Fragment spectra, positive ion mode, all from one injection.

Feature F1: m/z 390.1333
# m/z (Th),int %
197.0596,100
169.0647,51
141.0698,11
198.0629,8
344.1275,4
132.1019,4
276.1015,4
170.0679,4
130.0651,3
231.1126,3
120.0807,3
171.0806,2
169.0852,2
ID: Composition C23H20NO5+; not identified further. It comes off at 225 s.
Fragment ions: 141.0698 C11H9+; 169.0647 C12H9O+; 197.0596 C13H9O2+; 344.1275 C22H18NO3+ loss of CH2O2

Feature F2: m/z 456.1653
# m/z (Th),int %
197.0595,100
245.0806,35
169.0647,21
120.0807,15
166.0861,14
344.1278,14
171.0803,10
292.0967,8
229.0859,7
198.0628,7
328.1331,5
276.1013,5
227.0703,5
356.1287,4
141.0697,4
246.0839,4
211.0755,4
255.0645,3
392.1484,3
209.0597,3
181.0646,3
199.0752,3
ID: C24H26NO8+; most likely C24H25NO8 as [M+H]+. No structure assigned. It comes off at 225 s.
Fragment ions: 120.0807 C8H10N+; 166.0861 C9H12NO2+; 169.0647 C12H9O+; 171.0803 C12H11O+; 197.0595 C13H9O2+; 227.0703 C14H11O3+; 229.0859 C14H13O3+; 245.0806 C14H13O4+; 276.1013 C18H14NO2+; 292.0967 C18H14NO3+; 328.1331 C22H18NO2+; 344.1278 C22H18NO3+; 356.1287 C23H18NO3+

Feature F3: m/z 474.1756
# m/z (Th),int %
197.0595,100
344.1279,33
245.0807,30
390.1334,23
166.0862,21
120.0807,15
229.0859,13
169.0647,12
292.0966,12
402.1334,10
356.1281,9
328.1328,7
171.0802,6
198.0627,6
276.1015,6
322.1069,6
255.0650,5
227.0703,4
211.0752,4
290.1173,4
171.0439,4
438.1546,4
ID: C24H28NO9+; most likely C24H27NO9 as [M+H]+. No structure assigned. It comes off at 227 s.
Fragment ions: 120.0807 C8H10N+; 166.0862 C9H12NO2+; 169.0647 C12H9O+; 171.0439 C11H7O2+; 171.0802 C12H11O+; 197.0595 C13H9O2+; 211.0752 C14H11O2+; 227.0703 C14H11O3+; 229.0859 C14H13O3+; 245.0807 C14H13O4+; 255.0650 C15H11O4+; 276.1015 C18H14NO2+; 290.1173 C19H16NO2+; 292.0966 C18H14NO3+; 322.1069 C19H16NO4+; 328.1328 C22H18NO2+; 344.1279 C22H18NO3+; 356.1281 C23H18NO3+; 390.1334 C23H20NO5+ loss of CH8O4; 402.1334 C24H20NO5+ loss of H8O4

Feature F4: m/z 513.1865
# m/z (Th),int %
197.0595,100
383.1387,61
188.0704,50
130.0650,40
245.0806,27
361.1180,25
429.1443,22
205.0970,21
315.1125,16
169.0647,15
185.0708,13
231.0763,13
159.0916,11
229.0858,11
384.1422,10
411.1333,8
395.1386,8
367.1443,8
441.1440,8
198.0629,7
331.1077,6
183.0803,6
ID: C26H29N2O9+; most likely C26H28N2O9 as [M+H]+. No structure assigned. It comes off at 228 s.
Fragment ions: 130.0650 C9H8N+; 159.0916 C10H11N2+; 169.0647 C12H9O+; 183.0803 C13H11O+; 185.0708 C11H9N2O+; 188.0704 C11H10NO2+; 197.0595 C13H9O2+; 205.0970 C11H13N2O2+; 229.0858 C14H13O3+; 231.0763 C12H11N2O3+; 245.0806 C14H13O4+; 315.1125 C20H15N2O2+; 331.1077 C20H15N2O3+; 361.1180 C21H17N2O4+; 367.1443 C24H19N2O2+; 383.1387 C24H19N2O3+; 395.1386 C25H19N2O3+; 411.1333 C25H19N2O4+; 429.1443 C25H21N2O5+ loss of CH8O4; 441.1440 C26H21N2O5+ loss of H8O4

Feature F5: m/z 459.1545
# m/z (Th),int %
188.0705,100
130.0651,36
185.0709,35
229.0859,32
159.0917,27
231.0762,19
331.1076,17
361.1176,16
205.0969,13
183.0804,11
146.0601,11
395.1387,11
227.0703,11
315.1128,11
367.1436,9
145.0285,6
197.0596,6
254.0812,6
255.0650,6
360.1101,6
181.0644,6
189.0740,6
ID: C26H23N2O6+; most likely C26H22N2O6 as [M+H]+. No structure assigned. It comes off at 229 s.
Fragment ions: 130.0651 C9H8N+; 145.0285 C9H5O2+; 146.0601 C9H8NO+; 159.0917 C10H11N2+; 181.0644 C13H9O+; 183.0804 C13H11O+; 185.0709 C11H9N2O+; 188.0705 C11H10NO2+; 197.0596 C13H9O2+; 205.0969 C11H13N2O2+; 227.0703 C14H11O3+; 229.0859 C14H13O3+; 231.0762 C12H11N2O3+; 254.0812 C15H12NO3+; 255.0650 C15H11O4+; 315.1128 C20H15N2O2+; 331.1076 C20H15N2O3+; 361.1176 C21H17N2O4+ loss of C5H6O2; 367.1436 C24H19N2O2+ loss of C2H4O4; 395.1387 C25H19N2O3+ loss of CH2O2 + H2O

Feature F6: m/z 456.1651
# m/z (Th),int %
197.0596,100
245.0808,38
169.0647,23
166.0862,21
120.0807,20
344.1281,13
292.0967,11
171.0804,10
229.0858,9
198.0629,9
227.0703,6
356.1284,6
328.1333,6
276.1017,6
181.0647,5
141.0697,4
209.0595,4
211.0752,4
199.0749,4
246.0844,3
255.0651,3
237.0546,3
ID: Composition C24H26NO8+; not identified further. Likely class: Carboxylic acids and derivatives. It comes off at 231 s.
Fragment ions: 120.0807 C8H10N+; 141.0697 C11H9+; 166.0862 C9H12NO2+; 169.0647 C12H9O+; 171.0804 C12H11O+; 181.0647 C13H9O+; 197.0596 C13H9O2+; 209.0595 C14H9O2+; 211.0752 C14H11O2+; 227.0703 C14H11O3+; 229.0858 C14H13O3+; 245.0808 C14H13O4+; 276.1017 C18H14NO2+; 292.0967 C18H14NO3+; 328.1333 C22H18NO2+; 344.1281 C22H18NO3+; 356.1284 C23H18NO3+

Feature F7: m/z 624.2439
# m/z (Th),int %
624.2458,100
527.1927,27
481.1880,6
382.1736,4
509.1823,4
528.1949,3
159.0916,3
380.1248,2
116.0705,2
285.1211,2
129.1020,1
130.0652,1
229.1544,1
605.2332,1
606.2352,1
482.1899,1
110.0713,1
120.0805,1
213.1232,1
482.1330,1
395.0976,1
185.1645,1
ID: C29H39N5NaO7S+; most likely C29H39N5O7S as [M+Na]+. No structure assigned. It comes off at 231 s.
Fragment ions: 116.0705 C5H10NO2+; 129.1020 C6H13N2O+; 130.0652 C9H8N+; 159.0916 C10H11N2+; 229.1544 C11H21N2O3+; 285.1211 C14H18N2NaO3+; 624.2458 C29H39N5NaO7S+ (precursor)

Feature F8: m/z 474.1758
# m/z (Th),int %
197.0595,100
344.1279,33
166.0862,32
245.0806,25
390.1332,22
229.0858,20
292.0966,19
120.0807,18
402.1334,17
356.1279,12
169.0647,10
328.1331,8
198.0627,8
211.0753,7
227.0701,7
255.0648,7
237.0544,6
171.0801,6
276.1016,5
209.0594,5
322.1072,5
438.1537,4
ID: C24H28NO9+; most likely C24H27NO9 as [M+H]+. No structure assigned. It comes off at 232 s.
Fragment ions: 120.0807 C8H10N+; 166.0862 C9H12NO2+; 169.0647 C12H9O+; 171.0801 C12H11O+; 197.0595 C13H9O2+; 209.0594 C14H9O2+; 211.0753 C14H11O2+; 227.0701 C14H11O3+; 229.0858 C14H13O3+; 237.0544 C15H9O3+; 245.0806 C14H13O4+; 255.0648 C15H11O4+; 276.1016 C18H14NO2+; 292.0966 C18H14NO3+; 322.1072 C19H16NO4+; 328.1331 C22H18NO2+; 344.1279 C22H18NO3+; 356.1279 C23H18NO3+; 390.1332 C23H20NO5+ loss of CH8O4; 402.1334 C24H20NO5+ loss of H8O4; 438.1537 C24H24NO7+ loss of 2 H2O

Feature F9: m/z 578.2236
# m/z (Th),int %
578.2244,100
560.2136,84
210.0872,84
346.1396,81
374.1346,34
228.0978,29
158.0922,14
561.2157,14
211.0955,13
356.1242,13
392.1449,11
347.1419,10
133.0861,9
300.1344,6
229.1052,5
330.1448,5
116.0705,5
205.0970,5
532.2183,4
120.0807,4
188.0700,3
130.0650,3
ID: C29H32N5O8+; most likely C29H31N5O8 as [M+H]+. No structure assigned. It comes off at 232 s.
Fragment ions: 116.0705 C5H10NO2+; 120.0807 C8H10N+; 130.0650 C9H8N+; 158.0922 C6H12N3O2+; 188.0700 C11H10NO2+; 205.0970 C11H13N2O2+; 210.0872 C9H12N3O3+; 228.0978 C9H14N3O4+; 300.1344 C16H18N3O3+; 330.1448 C17H20N3O4+; 346.1396 C17H20N3O5+; 356.1242 C18H18N3O5+; 374.1346 C18H20N3O6+; 392.1449 C18H22N3O7+; 532.2183 C28H30N5O6+ loss of CH2O2; 560.2136 C29H30N5O7+ loss of H2O; 578.2244 C29H32N5O8+ (precursor)

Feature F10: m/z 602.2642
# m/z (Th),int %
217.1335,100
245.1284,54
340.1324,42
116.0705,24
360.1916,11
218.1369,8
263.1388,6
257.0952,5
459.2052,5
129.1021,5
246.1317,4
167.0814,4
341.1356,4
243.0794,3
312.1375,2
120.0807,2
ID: C29H40N5O7S+; most likely C29H39N5O7S as [M+H]+. No structure assigned. It comes off at 233 s.
Fragment ions: 116.0705 C5H10NO2+; 129.1021 C6H13N2O+; 167.0814 C8H11N2O2+; 217.1335 C13H17N2O+; 245.1284 C14H17N2O2+; 263.1388 C14H19N2O3+; 340.1324 C15H22N3O4S+
Possible structures for C29H39N5O7S [M+H]+ (probability): 0.22 CSCCC(NC(=O)C1CCC(=O)N1)C(=O)N1CCCC1C(=O)NC(Cc1ccccc1)C(=O)N1CCCC1C(=O)O (in silico); 0.78 something else

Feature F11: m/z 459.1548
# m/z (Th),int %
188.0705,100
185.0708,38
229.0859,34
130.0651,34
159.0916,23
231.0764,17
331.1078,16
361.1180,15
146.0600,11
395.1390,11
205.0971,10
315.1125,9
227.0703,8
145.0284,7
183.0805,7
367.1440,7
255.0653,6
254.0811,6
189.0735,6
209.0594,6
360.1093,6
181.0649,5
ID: C26H23N2O6+; most likely C26H22N2O6 as [M+H]+. No structure assigned. It comes off at 234 s.
Fragment ions: 130.0651 C9H8N+; 145.0284 C9H5O2+; 146.0600 C9H8NO+; 159.0916 C10H11N2+; 181.0649 C13H9O+; 183.0805 C13H11O+; 185.0708 C11H9N2O+; 188.0705 C11H10NO2+; 205.0971 C11H13N2O2+; 209.0594 C14H9O2+; 227.0703 C14H11O3+; 229.0859 C14H13O3+; 231.0764 C12H11N2O3+; 254.0811 C15H12NO3+; 255.0653 C15H11O4+; 315.1125 C20H15N2O2+; 331.1078 C20H15N2O3+; 361.1180 C21H17N2O4+ loss of C5H6O2; 367.1440 C24H19N2O2+ loss of C2H4O4; 395.1390 C25H19N2O3+ loss of CH2O2 + H2O

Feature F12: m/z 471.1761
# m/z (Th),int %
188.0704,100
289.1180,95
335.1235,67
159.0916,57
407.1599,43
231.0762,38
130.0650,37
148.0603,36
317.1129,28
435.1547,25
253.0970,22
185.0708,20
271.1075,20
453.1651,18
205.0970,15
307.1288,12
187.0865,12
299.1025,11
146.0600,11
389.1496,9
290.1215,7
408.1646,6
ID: C24H27N2O8+; most likely C24H26N2O8 as [M+H]+. No structure assigned. It comes off at 268 s.
Fragment ions: 130.0650 C9H8N+; 146.0600 C9H8NO+; 148.0603 C5H10NO4+; 159.0916 C10H11N2+; 185.0708 C11H9N2O+; 187.0865 C11H11N2O+; 188.0704 C11H10NO2+; 205.0970 C11H13N2O2+; 231.0762 C12H11N2O3+; 253.0970 C15H13N2O2+; 271.1075 C15H15N2O3+; 289.1180 C15H17N2O4+; 299.1025 C16H15N2O4+; 307.1288 C15H19N2O5+; 317.1129 C16H17N2O5+; 335.1235 C16H19N2O6+; 389.1496 C23H21N2O4+ loss of CH6O4; 407.1599 C23H23N2O5+ loss of CH2O2 + H2O; 435.1547 C24H23N2O6+ loss of 2 H2O; 453.1651 C24H25N2O7+ loss of H2O

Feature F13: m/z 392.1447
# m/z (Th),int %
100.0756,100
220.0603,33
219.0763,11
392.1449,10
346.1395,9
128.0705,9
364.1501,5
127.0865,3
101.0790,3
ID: C18H22N3O7+; most likely C18H21N3O7 as [M+H]+. No structure assigned. It comes off at 270 s.
Fragment ions: 100.0756 C5H10NO+; 128.0705 C6H10NO2+; 219.0763 C11H11N2O3+; 220.0603 C11H10NO4+; 346.1395 C17H20N3O5+ loss of CH2O2; 364.1501 C17H22N3O6+ loss of CO; 392.1449 C18H22N3O7+ (precursor)
Possible structures for C18H21N3O7 [M+H]+ (probability): 0.13 Cc1oc(-c2ccccc2O)nc1C(=O)NC(CCCCN(O)C=O)C(=O)O (in silico); 0.87 something else

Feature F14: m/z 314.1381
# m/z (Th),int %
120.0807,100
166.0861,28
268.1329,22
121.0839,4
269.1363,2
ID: C18H20NO4+; most likely C18H19NO4 as [M+H]+. No structure assigned. Likely class: Carboxylic acids and derivatives. It comes off at 274 s.
Fragment ions: 120.0807 C8H10N+; 166.0861 C9H12NO2+; 268.1329 C17H18NO2+ loss of CH2O2
Possible structures for C18H19NO4 [M+H]+ (probability): 0.14 O=C(NC(Cc1ccccc1)C(=O)O)C(O)Cc1ccccc1 (in silico); 0.05 O=C(O)C(Cc1ccccc1)NC1OC(=O)C2C3C=CC(C3)C12; 0.81 something else

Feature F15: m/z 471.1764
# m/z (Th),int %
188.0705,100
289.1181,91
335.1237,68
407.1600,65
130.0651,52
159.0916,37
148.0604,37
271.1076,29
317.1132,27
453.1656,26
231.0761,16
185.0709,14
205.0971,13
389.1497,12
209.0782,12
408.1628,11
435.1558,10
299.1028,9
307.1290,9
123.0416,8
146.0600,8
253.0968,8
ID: C24H27N2O8+; most likely C24H26N2O8 as [M+H]+. No structure assigned. Likely class: Carboxylic acids and derivatives. It comes off at 278 s.
Fragment ions: 130.0651 C9H8N+; 146.0600 C9H8NO+; 148.0604 C5H10NO4+; 159.0916 C10H11N2+; 185.0709 C11H9N2O+; 188.0705 C11H10NO2+; 205.0971 C11H13N2O2+; 231.0761 C12H11N2O3+; 253.0968 C15H13N2O2+; 271.1076 C15H15N2O3+; 289.1181 C15H17N2O4+; 299.1028 C16H15N2O4+; 307.1290 C15H19N2O5+; 317.1132 C16H17N2O5+; 335.1237 C16H19N2O6+; 389.1497 C23H21N2O4+ loss of CH6O4; 407.1600 C23H23N2O5+ loss of CH2O2 + H2O; 435.1558 C24H23N2O6+ loss of 2 H2O; 453.1656 C24H25N2O7+ loss of H2O

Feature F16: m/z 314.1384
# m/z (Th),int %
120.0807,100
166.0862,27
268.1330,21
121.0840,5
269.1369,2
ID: C18H20NO4+; most likely C18H19NO4 as [M+H]+. No structure assigned. It comes off at 279 s.
Fragment ions: 120.0807 C8H10N+; 166.0862 C9H12NO2+; 268.1330 C17H18NO2+ loss of CH2O2
Possible structures for C18H19NO4 [M+H]+ (probability): 0.14 O=C(NC(Cc1ccccc1)C(=O)O)C(O)Cc1ccccc1 (in silico); 0.05 O=C(O)C(Cc1ccccc1)NC1OC(=O)C2C3C=CC(C3)C12; 0.81 something else

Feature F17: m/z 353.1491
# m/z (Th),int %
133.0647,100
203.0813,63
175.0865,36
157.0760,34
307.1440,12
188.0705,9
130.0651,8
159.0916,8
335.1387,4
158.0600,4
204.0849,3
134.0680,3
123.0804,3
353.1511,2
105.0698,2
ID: C20H21N2O4+; most likely C20H20N2O4 as [M+H]+. No structure assigned. It comes off at 285 s.
Fragment ions: 130.0651 C9H8N+; 133.0647 C9H9O+; 157.0760 C10H9N2+; 159.0916 C10H11N2+; 175.0865 C10H11N2O+; 188.0705 C11H10NO2+; 203.0813 C11H11N2O2+; 307.1440 C19H19N2O2+ loss of CH2O2; 335.1387 C20H19N2O3+ loss of H2O; 353.1511 C20H21N2O4+ (precursor)

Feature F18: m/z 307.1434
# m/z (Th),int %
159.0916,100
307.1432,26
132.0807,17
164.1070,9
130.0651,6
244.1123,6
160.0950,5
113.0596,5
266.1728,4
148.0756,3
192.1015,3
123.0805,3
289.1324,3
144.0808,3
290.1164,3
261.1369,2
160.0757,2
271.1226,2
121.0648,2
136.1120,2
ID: Tentative composition C19H19N2O2+. It comes off at 289 s.
Fragment ions: 113.0596 C6H9O2+; 130.0651 C9H8N+; 132.0807 C9H10N+; 159.0916 C10H11N2+; 164.1070 C10H14NO+; 244.1123 C18H14N+ loss of CH5NO2; 307.1432 C19H19N2O2+ (precursor)

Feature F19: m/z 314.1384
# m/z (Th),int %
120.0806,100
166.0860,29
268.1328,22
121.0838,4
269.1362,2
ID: Composition C18H20NO4+; not identified further. Likely class: Carboxylic acids and derivatives. It comes off at 296 s.
Fragment ions: 120.0806 C8H10N+; 166.0860 C9H12NO2+; 268.1328 C17H18NO2+ loss of CH2O2

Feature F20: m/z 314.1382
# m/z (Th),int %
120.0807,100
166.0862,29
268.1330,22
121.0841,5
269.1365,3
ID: C18H20NO4+; most likely C18H19NO4 as [M+H]+. No structure assigned. Likely class: Carboxylic acids and derivatives. It comes off at 301 s.
Fragment ions: 120.0807 C8H10N+; 166.0862 C9H12NO2+; 268.1330 C17H18NO2+ loss of CH2O2
Possible structures for C18H19NO4 [M+H]+ (probability): 0.14 O=C(NC(Cc1ccccc1)C(=O)O)C(O)Cc1ccccc1 (in silico); 0.05 O=C(O)C(Cc1ccccc1)NC1OC(=O)C2C3C=CC(C3)C12; 0.81 something else

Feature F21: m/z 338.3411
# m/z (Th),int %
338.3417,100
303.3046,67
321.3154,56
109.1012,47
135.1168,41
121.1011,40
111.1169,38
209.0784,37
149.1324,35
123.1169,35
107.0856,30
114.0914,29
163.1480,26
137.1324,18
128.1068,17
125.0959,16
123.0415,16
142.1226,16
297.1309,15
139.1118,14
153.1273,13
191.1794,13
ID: C22H43NO, [M+H]+: FA 22:1 amide or an isomer (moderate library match). Double-bond position and branching are not determined. It comes off at 497 s.
Fragment ions: 107.0856 C8H11+; 109.1012 C8H13+; 111.1169 C8H15+; 114.0914 C6H12NO+; 121.1011 C9H13+; 123.1169 C9H15+; 125.0959 C8H13O+; 128.1068 C7H14NO+; 135.1168 C10H15+; 137.1324 C10H17+; 139.1118 C9H15O+; 142.1226 C8H16NO+; 149.1324 C11H17+; 153.1273 C10H17O+; 163.1480 C12H19+; 303.3046 C22H39+ loss of H2O + NH3; 321.3154 C22H41O+ loss of NH3; 338.3417 C22H44NO+ (precursor)

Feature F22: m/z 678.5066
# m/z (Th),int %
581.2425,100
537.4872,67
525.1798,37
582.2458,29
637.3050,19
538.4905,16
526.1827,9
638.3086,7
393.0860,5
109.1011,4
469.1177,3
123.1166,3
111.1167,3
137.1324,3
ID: Lipid: PE 31:0 (C36H72NO8P, [M+H]+). It comes off at 500 s.
Fragment ions: 109.1011 C8H13+; 537.4872 C34H65O4+

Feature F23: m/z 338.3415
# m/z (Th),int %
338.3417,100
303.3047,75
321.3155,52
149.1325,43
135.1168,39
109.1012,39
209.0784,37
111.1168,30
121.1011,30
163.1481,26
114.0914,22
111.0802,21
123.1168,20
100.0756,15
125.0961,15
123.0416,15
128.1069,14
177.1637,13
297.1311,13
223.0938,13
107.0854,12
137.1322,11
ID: [M+H]+ of C22H43NO. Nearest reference: FA 22:1 amide; the fit is partial. It comes off at 502 s.
Fragment ions: 100.0756 C5H10NO+; 107.0854 C8H11+; 109.1012 C8H13+; 111.1168 C8H15+; 114.0914 C6H12NO+; 121.1011 C9H13+; 123.1168 C9H15+; 125.0961 C8H13O+; 128.1069 C7H14NO+; 135.1168 C10H15+; 137.1322 C10H17+; 149.1325 C11H17+; 163.1481 C12H19+; 177.1637 C13H21+; 303.3047 C22H39+ loss of H2O + NH3; 321.3155 C22H41O+ loss of NH3; 338.3417 C22H44NO+ (precursor)

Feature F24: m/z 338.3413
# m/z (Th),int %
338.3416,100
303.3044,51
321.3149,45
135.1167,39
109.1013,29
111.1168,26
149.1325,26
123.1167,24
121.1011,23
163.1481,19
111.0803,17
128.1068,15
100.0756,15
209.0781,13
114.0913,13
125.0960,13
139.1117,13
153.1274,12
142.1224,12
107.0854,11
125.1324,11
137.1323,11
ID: Level 3: C22H43NO | [M+H]+ | FA 22:1 amide or isomer. It comes off at 513 s.
Fragment ions: 109.1013 C8H13+; 111.1168 C8H15+; 114.0913 C6H12NO+; 121.1011 C9H13+; 123.1167 C9H15+; 125.1324 C9H17+; 128.1068 C7H14NO+; 135.1167 C10H15+; 137.1323 C10H17+; 139.1117 C9H15O+; 142.1224 C8H16NO+; 149.1325 C11H17+; 153.1274 C10H17O+; 163.1481 C12H19+; 303.3044 C22H39+ loss of H2O + NH3; 321.3149 C22H41O+ loss of NH3; 338.3416 C22H44NO+ (precursor)

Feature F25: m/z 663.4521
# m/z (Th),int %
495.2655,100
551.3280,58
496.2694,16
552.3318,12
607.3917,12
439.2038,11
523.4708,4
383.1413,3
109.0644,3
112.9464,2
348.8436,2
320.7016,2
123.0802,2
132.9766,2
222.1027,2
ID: Tris(2,4-di-tert-butylphenyl)phosphate, C42H63O4P, [M+H]+, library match (level 2). SMILES CC(C)(C)c1ccc(OP(=O)(Oc2ccc(C(C)(C)C)cc2C(C)(C)C)Oc2ccc(C(C)(C)C)cc2C(C)(C)C)c(C(C)(C)C)c1. It comes off at 515 s.
Fragment ions: 383.1413 C22H24O4P+; 439.2038 C26H32O4P+; 495.2655 C30H40O4P+; 551.3280 C34H48O4P+; 607.3917 C38H56O4P+ loss of C4H8

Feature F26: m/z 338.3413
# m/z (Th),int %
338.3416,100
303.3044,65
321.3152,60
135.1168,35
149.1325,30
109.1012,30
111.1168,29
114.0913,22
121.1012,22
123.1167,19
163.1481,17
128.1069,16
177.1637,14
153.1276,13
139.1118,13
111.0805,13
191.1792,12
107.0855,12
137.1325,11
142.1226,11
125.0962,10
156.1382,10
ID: [M+H]+ of FA 22:1 amide, C22H43NO; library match, given at the level the spectrum supports. It comes off at 531 s.
Fragment ions: 109.1012 C8H13+; 111.1168 C8H15+; 114.0913 C6H12NO+; 121.1012 C9H13+; 123.1167 C9H15+; 128.1069 C7H14NO+; 135.1168 C10H15+; 137.1325 C10H17+; 139.1118 C9H15O+; 142.1226 C8H16NO+; 149.1325 C11H17+; 153.1276 C10H17O+; 156.1382 C9H18NO+; 163.1481 C12H19+; 177.1637 C13H21+; 303.3044 C22H39+ loss of H2O + NH3; 321.3152 C22H41O+ loss of NH3; 338.3416 C22H44NO+ (precursor)

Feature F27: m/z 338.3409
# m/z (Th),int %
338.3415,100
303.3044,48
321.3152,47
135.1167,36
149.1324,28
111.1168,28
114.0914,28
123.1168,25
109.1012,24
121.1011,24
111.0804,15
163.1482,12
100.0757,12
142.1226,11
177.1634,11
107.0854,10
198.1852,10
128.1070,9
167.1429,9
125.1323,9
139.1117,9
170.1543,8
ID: Tentative: FA 22:1 amide (C22H43NO, [M+H]+). It comes off at 537 s.
Fragment ions: 100.0757 C5H10NO+; 107.0854 C8H11+; 109.1012 C8H13+; 111.1168 C8H15+; 114.0914 C6H12NO+; 121.1011 C9H13+; 123.1168 C9H15+; 128.1070 C7H14NO+; 135.1167 C10H15+; 139.1117 C9H15O+; 142.1226 C8H16NO+; 149.1324 C11H17+; 163.1482 C12H19+; 167.1429 C11H19O+; 170.1543 C10H20NO+; 177.1634 C13H21+; 198.1852 C12H24NO+; 303.3044 C22H39+ loss of H2O + NH3; 321.3152 C22H41O+ loss of NH3; 338.3415 C22H44NO+ (precursor)

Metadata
Sample origin: Streptomyces sp.
Instrument: Q Exactive
Preparation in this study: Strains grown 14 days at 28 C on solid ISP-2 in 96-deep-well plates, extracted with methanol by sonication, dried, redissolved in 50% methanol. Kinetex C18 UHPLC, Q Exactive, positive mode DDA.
Material: culture extract
Method: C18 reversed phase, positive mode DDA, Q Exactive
Extract: methanol
Time: 14 days
Medium: ISP-2 agar
Project: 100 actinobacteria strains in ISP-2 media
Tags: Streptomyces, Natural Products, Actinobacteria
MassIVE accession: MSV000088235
